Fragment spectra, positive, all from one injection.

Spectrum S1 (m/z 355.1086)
[137.0599] 12 "C8H9O2+", [167.0703] 20 "C9H11O3+ (C5H8N4O2S lost)", [168.0771] 6 "C7H10N3O2+ (C7H9NO3S lost)", [200.0821] 8 "C11H10N3O+ (C3H9NO4S lost)", [243.0880] 15 "C12H11N4O2+ (C2H8O3S lost)", [244.0956] 19 "C12H12N4O2+•", [257.1032] 15 "C13H13N4O2+ (CH6O3S lost)", [259.1191] 85 "C13H15N4O2+ (CH4O3S lost)", [260.1214] 13, [305.0697] 100 "C13H13N4O3S+ (CH6O2 lost)", [306.0722] 17, [323.0891] 29, [324.0935] 8.
Result: Likely formula C14H18N4O5S ([M+H]+, ion C14H19N4O5S+). Retention 211 s.

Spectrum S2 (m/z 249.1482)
[87.0440] 2 "C4H7O2+ (C11H14O lost)", [124.0871] 2, [125.0900] 2, [131.0855] 1 "C10H11+ (C5H10O3 lost)", [143.0853] 2 "C11H11+ (C4H10O3 lost)", [147.0804] 1 "C10H11O+ (C5H10O2 lost)", [157.1012] 1 "C12H13+ (C3H8O3 lost)", [161.0962] 1 "C11H13O+ (C4H8O2 lost)", [171.0807] 4 "C12H11O+ (C3H10O2 lost)", [189.0906] 2 "C12H13O2+ (C3H8O lost)", [203.1434] 2 "C14H19O+ (CH2O2 lost)", [213.1275] 3 "C15H17O+ (2 H2O lost)", [231.1381] 21 "C15H19O2+ (H2O lost)", [232.1406] 3, [249.1482] 100 "C15H21O3+ (precursor)".
Result: Ion formula C15H21O3+; adduct and structure open. Retention 200 s.

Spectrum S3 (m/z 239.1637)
[57.0340] 36 "C3H5O+ (C11H18O2 lost)", [81.0701] 38 "C6H9+ (C8H14O3 lost)", [93.0698] 33 "C7H9+ (C7H14O3 lost)", [95.0492] 64 "C6H7O+ (C8H16O2 lost)", [95.0855] 31 "C7H11+ (C7H12O3 lost)", [97.0650] 31 "C6H9O+ (C8H14O2 lost)", [105.0698] 31 "C8H9+ (C6H14O3 lost)", [107.0856] 38 "C8H11+ (C6H12O3 lost)", [119.0856] 28 "C9H11+ (C5H12O3 lost)", [121.0649] 33 "C8H9O+ (C6H14O2 lost)", [123.0805] 28 "C8H11O+ (C6H12O2 lost)", [161.1328] 50 "C12H17+ (C2H6O3 lost)", [175.1484] 29 "C13H19+ (CH2O2 + H2O lost)", [185.1324] 31 "C14H17+ (3 H2O lost)", [195.1379] 100 "C12H19O2+ (C2H4O lost)", [203.1430] 44 "C14H19O+ (2 H2O lost)", [221.1539] 74 "C14H21O2+ (H2O lost)", [239.1645] 41 "C14H23O3+ (precursor)".
Result: Ion formula C14H23O3+; adduct and structure open. Retention 199 s.

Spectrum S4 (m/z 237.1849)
[67.0546] 39 "C5H7+ (C10H18O2 lost)", [81.0701] 57 "C6H9+ (C9H16O2 lost)", [93.0699] 40 "C7H9+ (C8H16O2 lost)", [95.0856] 71 "C7H11+ (C8H14O2 lost)", [97.0649] 28 "C6H9O+ (C9H16O lost)", [107.0856] 40 "C8H11+ (C7H14O2 lost)", [109.1013] 90 "C8H13+ (C7H12O2 lost)", [111.0806] 44 "C7H11O+ (C8H14O lost)", [121.1014] 36 "C9H13+ (C6H12O2 lost)", [135.1169] 31 "C10H15+ (C5H10O2 lost)", [139.0755] 30 "C8H11O2+ (C7H14 lost)", [145.1010] 27, [161.1326] 33 "C12H17+ (C3H8O2 lost)", [167.1432] 100 "C11H19O+ (C4H6O lost)", [201.1637] 42 "C15H21+ (2 H2O lost)", [219.1390] 42, [219.1741] 30 "C15H23O+ (H2O lost)", [237.1847] 93 "C15H25O2+ (precursor)".
Result: Ion formula C15H25O2+; adduct and structure open. Retention 205 s.

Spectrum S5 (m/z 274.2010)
[81.0700] 27 "C6H9+ (C8H19NO4 lost)", [91.0544] 46 "C7H7+ (C7H21NO4 lost)", [95.0853] 29 "C7H11+ (C7H17NO4 lost)", [105.0701] 44 "C8H9+ (C6H19NO4 lost)", [107.0856] 20 "C8H11+ (C6H17NO4 lost)", [111.0807] 22 "C7H11O+ (C7H17NO3 lost)", [117.0698] 27 "C9H9+ (C5H19NO4 lost)", [121.0648] 39 "C8H9O+ (C6H19NO3 lost)", [135.0807] 29 "C9H11O+ (C5H17NO3 lost)", [175.1482] 30 "C13H19+ (CH9NO4 lost)", [201.1277] 23, [203.1434] 21 "C14H19O+ (H9NO3 lost)", [219.1373] 27, [221.1538] 100 "C14H21O2+ (2 H2O + NH3 lost)", [231.0422] 20, [232.9280] 33, [239.1638] 49 "C14H23O3+ (H2O + NH3 lost)", [240.0475] 20.
Result: Likely formula C14H24O4 ([M+NH4]+, ion C14H28NO4+). Retention 190 s.

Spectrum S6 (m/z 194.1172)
[58.0656] 16 "C3H8N+ (C8H8O2 lost)", [59.0495] 2 "C3H7O+ (C8H9NO lost)", [93.0701] 3 "C7H9+ (C4H7NO2 lost)", [95.0854] 3 "C7H11+ (C4H5NO2 lost)", [105.0698] 2 "C8H9+ (C3H7NO2 lost)", [107.0489] 3 "C7H7O+ (C4H9NO lost)", [107.0856] 3 "C8H11+ (C3H5NO2 lost)", [121.1013] 4 "C9H13+ (C2H3NO2 lost)", [135.0441] 55 "C8H7O2+ (C3H9N lost)", [135.1169] 6 "C10H15+ (CHNO2 lost)", [136.0476] 5, [137.0960] 3 "C9H13O+ (C2H3NO lost)", [138.0658] 3, [162.0621] 2, [171.0672] 3, [177.0548] 3, [177.1273] 2, [194.1176] 100 "C11H16NO2+ (precursor)".
Result: Ion formula C11H16NO2+; adduct and structure open. Retention 202 s.
Ranked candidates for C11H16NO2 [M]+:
- (4-carboxyphenyl)methyl-trimethylazanium, C[N+](C)(C)Cc1ccc(C(=O)O)cc1 (30%)
- something else (70%)

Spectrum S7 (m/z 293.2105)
[67.0547] 28 "C5H7+", [69.0704] 19 "C5H9+", [79.0545] 29 "C6H7+", [81.0701] 43 "C6H9+", [93.0699] 32 "C7H9+", [95.0855] 34 "C7H11+ (C11H18O3 lost)", [105.0699] 35 "C8H9+ (C10H20O3 lost)", [107.0857] 56 "C8H11+ (C10H18O3 lost)", [109.1012] 27 "C8H13+ (C10H16O3 lost)", [119.0856] 37 "C9H11+ (C9H18O3 lost)", [121.1013] 23 "C9H13+ (C9H16O3 lost)", [133.1013] 37 "C10H13+ (C8H16O3 lost)", [147.1168] 27 "C11H15+ (C7H14O3 lost)", [149.0960] 20 "C10H13O+ (C8H16O2 lost)", [249.1482] 45 "C15H21O3+ (C3H8 lost)", [275.2003] 100 "C18H27O2+ (H2O lost)", [276.2026] 24, [293.2098] 27 "C18H29O3+ (precursor)".
Result: Ion formula C18H29O3+; adduct and structure open. Retention 214 s.

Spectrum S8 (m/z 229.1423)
[81.0700] 24 "C6H9+ (C6H12O4 lost)", [97.0647] 12 "C6H9O+ (C6H12O3 lost)", [105.0697] 20 "C8H9+ (C4H12O4 lost)", [119.0854] 16 "C9H11+ (C3H10O4 lost)", [121.1015] 16 "C9H13+ (C3H8O4 lost)", [123.0803] 13 "C8H11O+ (C4H10O3 lost)", [123.1169] 24 "C9H15+ (C3H6O4 lost)", [133.1011] 12 "C10H13+ (C2H8O4 lost)", [135.1167] 26 "C10H15+ (C2H6O4 lost)", [147.1168] 97 "C11H15+ (CH6O4 lost)", [148.1201] 13, [157.1009] 14 "C12H13+ (H8O4 lost)", [165.1275] 48 "C11H17O+ (CH2O2 + H2O lost)", [175.1122] 19 "C12H15O+ (3 H2O lost)", [177.1272] 18, [195.1377] 39, [213.1483] 15, [229.1434] 100 "C12H21O4+ (precursor)".
Result: Ion formula C12H21O4+; adduct and structure open. Retention 207 s.

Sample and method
Source: Mus musculus
Acquired on: Q Exactive
Study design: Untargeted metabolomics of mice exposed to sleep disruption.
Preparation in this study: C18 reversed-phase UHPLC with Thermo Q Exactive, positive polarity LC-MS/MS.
Strain: C57BL/6N
Method: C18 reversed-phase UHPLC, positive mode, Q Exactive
Treatment: sleep disruption (group not specified)
Title: ONR MouseStudy
Keywords: Sleep disruption
